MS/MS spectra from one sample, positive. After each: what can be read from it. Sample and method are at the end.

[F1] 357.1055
s [over 50%] | 321.086 [C18H13N2O4+], 339.097 [C18H15N2O5+]
m [15 to 50%] | 277.099, 293.089 [C17H13N2O3+]
w [up to 15%] | 250.067, 265.098, 278.068, 279.041, 294.095, 295.107 [C17H15N2O3+], 311.100 [C17H15N2O4+], 322.088, 340.097
Call: Likely formula C18H16N2O6 ([M+H]+, ion C18H17N2O6+). tR 3.3 min.
Chance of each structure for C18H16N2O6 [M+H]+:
  6% minocromil, CCCc1c2nc(C(=O)O)cc(NC)c2cc2c(=O)cc(C(=O)O)oc12
  3% CC1(C)C=Cc2cc(-c3c(C(=O)O)c(N)[nH]c(=O)c3C(=O)O)ccc2O1
  3% CCCCc1cc2c(=O)cc(C(=O)O)[nH]c2c2c(=O)cc(C(=O)O)[nH]c12
  88% other

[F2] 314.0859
s [over 50%] | 148.039 [C8H6NO2+], 166.049 [C8H8NO3+]
m [15 to 50%] | 120.044 [C7H6NO+]
w [up to 15%] | 110.064, 121.045, 149.040, 167.048 [C12H7O+], 253.104
Call: Likely formula C13H15NO8 ([M+H]+, ion C13H16NO8+). tR 3.3 min.

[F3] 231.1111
s [over 50%] | 143.072
m [15 to 50%] | 130.065 [C9H8N+ indolylmethyl (quinolinium)], 144.078, 156.080 [C11H10N+], 158.095 [C11H12N+], 167.072, 168.079 [C12H10N+]
w [up to 15%] | 115.053 [C9H7+], 117.056, 118.065 [C8H8N+], 129.068 [C10H9+], 131.069, 142.066, 154.065 [C11H8N+], 155.069, 157.085, 159.098, 169.084, 183.091
Call: [M+H]+ of Tetrahydroharman-3-carboxylic acid (C13H14N2O2); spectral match. CC1NC(C(=O)O)Cc2c1[nH]c1ccccc21. tR 3.1 min.

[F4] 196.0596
s [over 50%] | 108.044 [C6H6NO+]
m [15 to 50%] | 80.050 [C5H6N+], 136.038 [C7H6NO2+]
w [up to 15%] | 109.048
Call: Ion formula C9H10NO4+; adduct and structure open. Class: Benzene and substituted derivatives. tR 3.0 min.

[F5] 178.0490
s [over 50%] | 80.050 [C5H6N+], 108.045 [C6H6NO+]
m [15 to 50%] | 109.052
w [up to 15%] | 105.071, 106.069, 117.056, 117.072, 122.058 [C7H8NO+], 123.057, 127.035
Call: Ion formula C9H8NO3+; adduct and structure open. tR 3.0 min.

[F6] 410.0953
s [over 50%] | 374.075 [C20H12N3O5+], 392.086 [C20H14N3O6+]
m [15 to 50%] | 320.063 [C17H10N3O4+], 346.083 [C19H12N3O4+], 375.078, 393.085, 410.096 [C20H16N3O7+ precursor]
w [up to 15%] | 120.079, 178.050 [C9H8NO3+], 239.043 [C13H7N2O3+], 240.050 [C10H10NO6+], 290.087, 301.057, 302.090 [C18H12N3O2+], 318.082, 329.055, 330.084 [C19H12N3O3+], 331.066, 347.066 [C19H11N2O5+]
Call: Likely formula C20H15N3O7 ([M+H]+, ion C20H16N3O7+). tR 3.7 min.

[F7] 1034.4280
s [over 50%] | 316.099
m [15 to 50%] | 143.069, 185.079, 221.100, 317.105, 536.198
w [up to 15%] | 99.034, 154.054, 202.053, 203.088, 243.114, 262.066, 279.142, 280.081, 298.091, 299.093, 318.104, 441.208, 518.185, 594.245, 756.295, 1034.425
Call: Unknown. tR 3.2 min.

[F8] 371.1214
s [over 50%] | 335.100 [C19H15N2O4+], 353.111 [C19H17N2O5+]
m [15 to 50%] | 265.061 [C15H9N2O3+], 291.112 [C18H15N2O2+], 334.081, 336.103
w [up to 15%] | 292.114, 307.107 [C18H15N2O3+], 309.122 [C18H17N2O3+], 325.115 [C18H17N2O4+], 352.090, 354.114
Call: Ion formula C19H19N2O6+; adduct and structure open. tR 3.5 min.

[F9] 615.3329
s [over 50%] | 167.081 [C8H11N2O2+], 185.091 [C8H13N2O3+], 201.123 [C9H17N2O3+], 387.220
m [15 to 50%] | 157.096 [C7H13N2O2+], 203.137, 214.115, 229.118, 280.163, 290.170 [C12H24N3O5+], 298.171 [C9H24N5O6+], 369.210, 388.224, 395.186, 613.343
w [up to 15%] | 186.093, 201.088 [C9H9N6+], 202.121 [C13H16NO+], 252.165 [C8H22N5O4+], 270.177 [C8H24N5O5+], 413.190, 469.130
Call: Likely formula C27H46N6O10 ([M+H]+, ion C27H47N6O10+). Class: Polypeptides. tR 3.6 min.

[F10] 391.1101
s [over 50%] | 178.047, 196.058 [C9H10NO4+]
m [15 to 50%] | 136.037 [C7H6NO2+]
w [up to 15%] | 108.044 [C6H6NO+], 179.050, 197.061
Call: Ion formula C18H19N2O8+; adduct and structure open. Class: Benzene and substituted derivatives. tR 3.0 min.

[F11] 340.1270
s [over 50%] | 130.063 [C9H8N+], 132.079 [C9H10N+], 159.090 [C10H11N2+]
m [15 to 50%] | 117.056, 142.064 [C10H8N+], 144.080 [C10H10N+], 170.059 [C11H8NO+]
w [up to 15%] | 115.053 [C9H7+], 131.066, 133.083, 143.072, 145.080, 152.035 [C7H6NO3+], 160.039 [C9H6NO2+], 160.075 [C10H10NO+], 160.093, 164.031, 172.038 [C10H6NO2+]
Call: Likely formula C18H17N3O4 ([M+H]+, ion C18H18N3O4+). Class: Carboxylic acids and derivatives. tR 3.7 min.
Chance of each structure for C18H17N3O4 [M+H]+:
  22% NC(Cc1c[nH]c2ccccc12)C(=O)Nc1ccc(O)c(C(=O)O)c1 (in silico)
  78% other

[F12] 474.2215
s [over 50%] | 299.101 [C16H15N2O4+], 317.111 [C16H17N2O5+]
m [15 to 50%] | 300.104, 318.114
w [up to 15%] | 281.092
Call: Ion formula C24H32N3O7+; adduct and structure open. tR 3.8 min.

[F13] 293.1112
s [over 50%] | 258.076 [C14H12NO4+]
m [15 to 50%] | 214.088, 259.075, 275.096, 276.085 [C14H14NO5+]
w [up to 15%] | 91.054 [C7H7+], 136.078, 144.063, 146.025, 160.096, 162.053 [C9H8NO2+], 170.055, 172.076 [C11H10NO+], 174.053 [C10H8NO2+], 179.091, 186.093, 202.082, 222.080, 230.076, 231.085, 232.096 [C13H14NO3+], 250.108 [C13H16NO4+]
Call: Ion formula C14H17N2O5+; adduct and structure open. tR 3.3 min.

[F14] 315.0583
s [over 50%] | 235.047, 279.036
m [15 to 50%] | 179.058 [C12H7N2+], 195.053 [C12H7N2O+], 207.053 [C13H7N2O+], 223.048 [C13H7N2O2+], 251.042, 253.058 [C14H9N2O3+], 297.047 [C15H9N2O5+]
w [up to 15%] | 167.059 [C11H7N2+], 196.038, 224.034, 236.050, 252.043, 269.052, 280.040, 298.050
Call: Likely formula C15H10N2O6 ([M+H]+, ion C15H11N2O6+). tR 2.9 min.

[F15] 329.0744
s [over 50%] | 293.054 [C16H9N2O4+]
m [15 to 50%] | 249.064 [C15H9N2O2+], 265.059 [C15H9N2O3+], 283.071 [C15H11N2O4+], 311.065 [C16H11N2O5+]
w [up to 15%] | 192.066, 193.073 [C13H9N2+], 196.038, 209.070 [C13H9N2O+], 221.069 [C14H9N2O+], 224.033, 237.063 [C14H9N2O2+], 250.067, 266.061, 267.075 [C15H11N2O3+], 294.057, 312.067
Call: Likely formula C16H12N2O6 ([M+H]+, ion C16H13N2O6+). tR 2.8 min.
Chance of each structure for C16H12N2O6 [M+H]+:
  11% Actinocin, Cc1c2oc3c(C)ccc(C(=O)O)c3nc-2c(C(=O)O)c(N)c1=O
  89% other

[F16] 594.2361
s [over 50%] | 196.060 [C9H10NO4+], 298.090 [C13H16NO7+], 316.101 [C13H18NO8+]
m [15 to 50%] | 143.069 [C7H11O3+], 154.050 [C7H8NO3+], 178.049 [C9H8NO3+], 185.079 [C9H13O4+], 208.059 [C10H10NO4+], 220.060 [C11H10NO4+], 262.069 [C13H12NO5+], 280.080 [C13H14NO6+]
w [up to 15%] | 101.060 [C5H9O2+], 127.039 [C6H7O3+], 136.039 [C7H6NO2+], 160.038 [C9H6NO2+], 161.082, 166.048 [C8H8NO3+], 167.070 [C9H11O3+], 197.065, 202.048 [C11H8NO3+], 299.095, 317.105
Call: Ion formula C25H40NO15+; adduct and structure open. Class: Benzene and substituted derivatives. tR 3.0 min.

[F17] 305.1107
s [over 50%] | 134.060 [C8H8NO+]
m [15 to 50%] | 152.071 [C8H10NO2+]
w [up to 15%] | 124.076 [C7H10NO+], 135.065, 153.074
Call: Likely formula C15H16N2O5 ([M+H]+, ion C15H17N2O5+). tR 2.8 min.

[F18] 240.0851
s [over 50%] | 106.066 [C7H8N+], 134.061, 135.033, 153.043, 162.055 [C9H8NO2+]
m [15 to 50%] | 107.037, 180.067
w [up to 15%] | 79.042, 91.052, 110.071, 117.057, 118.064 [C8H8N+], 119.086 [C9H11+], 125.047, 136.033, 136.076 [C8H10NO+], 137.099, 154.045, 163.063, 185.067, 202.080, 224.072
Call: Likely formula C11H13NO5 ([M+H]+, ion C11H14NO5+). Class: Carboxylic acids and derivatives. tR 3.5 min.

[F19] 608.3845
s [over 50%] | 133.085 [C6H13O3+]
m [15 to 50%] | 89.059 [C4H9O2+], 177.110 [C8H17O4+], 468.139, 591.352 [C26H55O14+]
w [up to 15%] | 136.078, 144.078, 180.100 [C10H14NO2+], 215.135, 221.132 [C17H17+], 229.111, 246.079 [C6H16NO9+], 254.049 [C7H12NO9+], 258.089, 265.160, 274.108 [C15H16NO4+], 279.117, 283.170 [C19H23O2+], 353.105, 358.119, 365.146, 565.796
Call: C26H54O14, seen as [M+NH4]+; assigned to HO-PEG13-OH, OCCOCCOCCOCCOCCOCCOCCOCCOCCOCCOCCOCCOCCO. Class: Organooxygen compounds. tR 3.6 min.
Chance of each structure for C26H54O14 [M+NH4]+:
  100% HO-PEG13-OH, OCCOCCOCCOCCOCCOCCOCCOCCOCCOCCOCCOCCOCCO
  0% other

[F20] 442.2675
s [over 50%] | 206.116 [C12H16NO2+]
m [15 to 50%] | 149.058 [C9H9O2+], 442.269 [C25H36N3O4+ precursor]
w [up to 15%] | 121.063 [C8H9O+], 207.120, 220.130 [C13H18NO2+], 359.102, 377.117, 387.096, 405.103, 425.238 [C25H33N2O4+]
Call: Likely formula C25H35N3O4 ([M+H]+, ion C25H36N3O4+). tR 3.7 min.
Chance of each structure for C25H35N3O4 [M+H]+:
  14% O=C(CCc1ccccc1O)NCCCCNCCCNC(=O)CCc1ccccc1O (in silico)
  86% other

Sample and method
Acquired on: maXis
Study design: Fecal sample LC-MS/MS data from patients with varying inflammatory bowel disease severity.
Run type: blank
Project: IBD Severity
